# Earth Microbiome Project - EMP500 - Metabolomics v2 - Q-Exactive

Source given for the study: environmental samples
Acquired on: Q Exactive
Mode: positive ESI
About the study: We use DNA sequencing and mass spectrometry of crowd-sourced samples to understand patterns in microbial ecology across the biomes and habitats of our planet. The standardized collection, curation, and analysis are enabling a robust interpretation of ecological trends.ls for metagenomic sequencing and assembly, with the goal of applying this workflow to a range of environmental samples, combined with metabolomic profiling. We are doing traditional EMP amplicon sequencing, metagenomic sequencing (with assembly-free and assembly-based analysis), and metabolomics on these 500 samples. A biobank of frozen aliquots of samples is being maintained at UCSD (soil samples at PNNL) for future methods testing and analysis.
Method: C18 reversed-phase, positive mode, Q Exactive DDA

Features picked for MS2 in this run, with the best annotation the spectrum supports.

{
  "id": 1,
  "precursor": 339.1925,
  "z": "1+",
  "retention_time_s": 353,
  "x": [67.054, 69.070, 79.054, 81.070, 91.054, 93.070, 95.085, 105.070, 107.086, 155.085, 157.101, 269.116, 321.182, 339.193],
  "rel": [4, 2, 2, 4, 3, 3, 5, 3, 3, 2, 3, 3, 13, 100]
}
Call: C20H28NaO3+; most likely C20H28O3 as [M+Na]+. No structure assigned.
Assigned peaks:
- m/z 339.193 C20H28NaO3+ (precursor)
- m/z 321.182 C20H26NaO2+ loss of H2O
- m/z 157.101 C12H13+ loss of C8H15NaO3
- m/z 155.085 C12H11+ loss of C8H17NaO3
- m/z 107.086 C8H11+
- m/z 105.070 C8H9+
- m/z 95.085 C7H11+
- m/z 93.070 C7H9+
- m/z 91.054 C7H7+
- m/z 81.070 C6H9+
- m/z 79.054 C6H7+
- m/z 69.070 C5H9+
- m/z 67.054 C5H7+

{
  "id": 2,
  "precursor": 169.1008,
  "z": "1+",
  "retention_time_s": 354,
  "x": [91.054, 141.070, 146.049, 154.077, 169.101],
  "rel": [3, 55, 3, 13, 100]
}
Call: Composition C13H13+; not identified further.
Assigned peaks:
- m/z 169.101 C13H13+ (precursor)
- m/z 154.077 C12H10+•
- m/z 141.070 C11H9+ loss of C2H4
- m/z 91.054 C7H7+ loss of C6H6

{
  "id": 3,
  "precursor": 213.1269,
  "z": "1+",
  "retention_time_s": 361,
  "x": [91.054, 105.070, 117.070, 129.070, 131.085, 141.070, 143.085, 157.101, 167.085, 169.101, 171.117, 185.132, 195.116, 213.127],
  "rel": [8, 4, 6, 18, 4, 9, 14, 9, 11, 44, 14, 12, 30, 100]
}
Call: Composition C15H17O+; not identified further.
Assigned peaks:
- m/z 213.127 C15H17O+ (precursor)
- m/z 195.116 C15H15+ loss of H2O
- m/z 185.132 C14H17+ loss of CO
- m/z 171.117 C13H15+ loss of C2H2O
- m/z 169.101 C13H13+ loss of C2H4O
- m/z 167.085 C13H11+ loss of C2H6O
- m/z 157.101 C12H13+ loss of C3H4O
- m/z 143.085 C11H11+ loss of C4H6O
- m/z 141.070 C11H9+ loss of C4H8O
- m/z 131.085 C10H11+ loss of C5H6O
- m/z 129.070 C10H9+ loss of C5H8O
- m/z 117.070 C9H9+ loss of C6H8O
- m/z 105.070 C8H9+ loss of C7H8O
- m/z 91.054 C7H7+ loss of C8H10O

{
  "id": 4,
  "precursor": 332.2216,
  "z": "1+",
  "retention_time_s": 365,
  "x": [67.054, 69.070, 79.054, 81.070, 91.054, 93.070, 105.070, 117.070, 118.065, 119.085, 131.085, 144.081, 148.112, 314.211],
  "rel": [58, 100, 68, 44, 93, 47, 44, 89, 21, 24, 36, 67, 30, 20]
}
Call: Composition C20H30NO3+; not identified further.
Assigned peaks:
- m/z 314.211 C20H28NO2+ loss of H2O
- m/z 148.112 C10H14N+ loss of C10H16O3
- m/z 144.081 C10H10N+ loss of C10H20O3
- m/z 131.085 C10H11+
- m/z 119.085 C9H11+
- m/z 118.065 C8H8N+
- m/z 117.070 C9H9+
- m/z 105.070 C8H9+
- m/z 93.070 C7H9+
- m/z 91.054 C7H7+
- m/z 81.070 C6H9+
- m/z 79.054 C6H7+
- m/z 69.070 C5H9+
- m/z 67.054 C5H7+

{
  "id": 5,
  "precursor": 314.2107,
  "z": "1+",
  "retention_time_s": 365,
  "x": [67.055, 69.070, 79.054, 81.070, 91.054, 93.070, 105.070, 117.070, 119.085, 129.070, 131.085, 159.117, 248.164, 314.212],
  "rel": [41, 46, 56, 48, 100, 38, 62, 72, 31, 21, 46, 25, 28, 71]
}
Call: Ion formula probably C20H28NO2+. Co-elutes with 4, which gives this ion as a fragment: possibly formed in the source.
Assigned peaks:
- m/z 314.212 C20H28NO2+ (precursor)
- m/z 248.164 C15H22NO2+ loss of C5H6
- m/z 159.117 C12H15+ loss of C8H13NO2
- m/z 131.085 C10H11+ loss of C10H17NO2
- m/z 129.070 C10H9+ loss of C10H19NO2
- m/z 119.085 C9H11+ loss of C11H17NO2
- m/z 117.070 C9H9+ loss of C11H19NO2
- m/z 105.070 C8H9+
- m/z 93.070 C7H9+
- m/z 91.054 C7H7+
- m/z 81.070 C6H9+
- m/z 79.054 C6H7+
- m/z 69.070 C5H9+
- m/z 67.055 C5H7+

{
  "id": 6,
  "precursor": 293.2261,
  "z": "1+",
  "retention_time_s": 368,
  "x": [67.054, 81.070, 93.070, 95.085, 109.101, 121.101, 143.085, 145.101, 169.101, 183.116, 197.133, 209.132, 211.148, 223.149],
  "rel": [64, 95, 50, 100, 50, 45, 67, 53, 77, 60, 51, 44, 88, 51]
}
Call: Composition C22H29+; not identified further.
Assigned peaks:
- m/z 223.149 C17H19+ loss of C5H10
- m/z 211.148 C16H19+ loss of C6H10
- m/z 209.132 C16H17+ loss of C6H12
- m/z 197.133 C15H17+ loss of C7H12
- m/z 183.116 C14H15+ loss of C8H14
- m/z 169.101 C13H13+ loss of C9H16
- m/z 145.101 C11H13+ loss of C11H16
- m/z 143.085 C11H11+ loss of C11H18
- m/z 121.101 C9H13+ loss of C13H16
- m/z 109.101 C8H13+ loss of C14H16
- m/z 95.085 C7H11+ loss of C15H18
- m/z 93.070 C7H9+
- m/z 81.070 C6H9+
- m/z 67.054 C5H7+

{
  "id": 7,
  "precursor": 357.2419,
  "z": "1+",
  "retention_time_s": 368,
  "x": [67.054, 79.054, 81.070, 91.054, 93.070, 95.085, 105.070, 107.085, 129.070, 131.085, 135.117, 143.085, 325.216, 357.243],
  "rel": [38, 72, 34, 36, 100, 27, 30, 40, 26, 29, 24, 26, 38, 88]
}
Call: Composition C23H33O3+; not identified further.
Assigned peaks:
- m/z 357.243 C23H33O3+ (precursor)
- m/z 325.216 C22H29O2+ loss of CH4O
- m/z 143.085 C11H11+
- m/z 135.117 C10H15+
- m/z 131.085 C10H11+
- m/z 129.070 C10H9+
- m/z 107.085 C8H11+
- m/z 105.070 C8H9+
- m/z 95.085 C7H11+
- m/z 93.070 C7H9+
- m/z 91.054 C7H7+
- m/z 81.070 C6H9+
- m/z 79.054 C6H7+
- m/z 67.054 C5H7+

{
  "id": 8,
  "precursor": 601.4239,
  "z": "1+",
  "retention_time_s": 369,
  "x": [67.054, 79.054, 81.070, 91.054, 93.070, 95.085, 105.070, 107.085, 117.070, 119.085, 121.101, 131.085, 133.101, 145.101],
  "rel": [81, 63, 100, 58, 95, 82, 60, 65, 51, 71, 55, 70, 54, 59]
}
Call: Composition C40H57O4+; not identified further.
Assigned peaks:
- m/z 145.101 C11H13+
- m/z 133.101 C10H13+
- m/z 131.085 C10H11+
- m/z 121.101 C9H13+
- m/z 119.085 C9H11+
- m/z 117.070 C9H9+
- m/z 107.085 C8H11+
- m/z 105.070 C8H9+
- m/z 95.085 C7H11+
- m/z 93.070 C7H9+
- m/z 91.054 C7H7+
- m/z 81.070 C6H9+
- m/z 79.054 C6H7+
- m/z 67.054 C5H7+

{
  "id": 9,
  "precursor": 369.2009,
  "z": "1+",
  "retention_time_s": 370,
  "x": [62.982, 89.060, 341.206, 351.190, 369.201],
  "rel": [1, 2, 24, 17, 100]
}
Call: Level 4: C18H28N2O6 | [M+H]+.
Assigned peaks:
- m/z 369.201 C18H29N2O6+ (precursor)
- m/z 351.190 C18H27N2O5+ loss of H2O
- m/z 341.206 C17H29N2O5+ loss of CO
- m/z 89.060 C4H9O2+

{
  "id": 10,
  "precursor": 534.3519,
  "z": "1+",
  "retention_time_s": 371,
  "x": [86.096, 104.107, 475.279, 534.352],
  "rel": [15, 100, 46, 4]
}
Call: C25H54NNaO7P+; most likely C25H54NO7P as [M+Na]+. No structure assigned. Likely class: Glycerophospholipids.
Structure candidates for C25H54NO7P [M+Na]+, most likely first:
- 0.30 1-O-(2-methoxyhexadecyl)-glycerol-3-phosphocholine, CCCCCCCCCCCCCCC(COCC(O)COP(=O)([O-])OCC[N+](C)(C)C)OC
- 0.06 CCCCCCCCCCCCCCCC(C)(O)OCC(O)COP(=O)([O-])OCC[N+](C)(C)C
- 0.06 CCCCCCCCCCCCCCC(O)COCC(COP(=O)([O-])OCC[N+](C)(C)C)OC
- 0.58 something else
Assigned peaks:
- m/z 534.352 C25H54NNaO7P+ (precursor)
- m/z 475.279 C22H45NaO7P+ loss of C3H9N
- m/z 104.107 C5H14NO+
- m/z 86.096 C5H12N+

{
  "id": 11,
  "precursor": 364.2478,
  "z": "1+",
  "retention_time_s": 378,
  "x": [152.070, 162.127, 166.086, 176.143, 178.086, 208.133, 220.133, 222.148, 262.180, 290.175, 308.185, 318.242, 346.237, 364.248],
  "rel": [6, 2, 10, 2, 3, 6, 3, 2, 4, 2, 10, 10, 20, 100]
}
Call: Composition C21H34NO4+; not identified further.
Assigned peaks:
- m/z 364.248 C21H34NO4+ (precursor)
- m/z 346.237 C21H32NO3+ loss of H2O
- m/z 318.242 C20H32NO2+ loss of CH2O2
- m/z 308.185 C17H26NO4+ loss of C4H8
- m/z 290.175 C17H24NO3+ loss of C4H10O
- m/z 262.180 C16H24NO2+ loss of C5H10O2
- m/z 222.148 C13H20NO2+ loss of C8H14O2
- m/z 220.133 C13H18NO2+ loss of C8H16O2
- m/z 208.133 C12H18NO2+ loss of C9H16O2
- m/z 178.086 C10H12NO2+ loss of C11H22O2
- m/z 176.143 C12H18N+ loss of C9H16O4
- m/z 166.086 C9H12NO2+ loss of C12H22O2
- m/z 162.127 C11H16N+
- m/z 152.070 C8H10NO2+

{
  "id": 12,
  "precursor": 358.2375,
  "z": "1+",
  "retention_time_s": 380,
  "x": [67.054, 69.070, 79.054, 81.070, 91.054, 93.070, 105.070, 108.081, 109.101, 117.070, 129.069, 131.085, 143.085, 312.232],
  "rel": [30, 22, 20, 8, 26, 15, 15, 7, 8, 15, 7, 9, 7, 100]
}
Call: Composition C22H32NO3+; not identified further.
Assigned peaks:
- m/z 312.232 C21H30NO+ loss of CH2O2
- m/z 143.085 C11H11+
- m/z 131.085 C10H11+
- m/z 129.069 C10H9+
- m/z 117.070 C9H9+
- m/z 109.101 C8H13+
- m/z 108.081 C7H10N+
- m/z 105.070 C8H9+
- m/z 93.070 C7H9+
- m/z 91.054 C7H7+
- m/z 81.070 C6H9+
- m/z 79.054 C6H7+
- m/z 69.070 C5H9+
- m/z 67.054 C5H7+
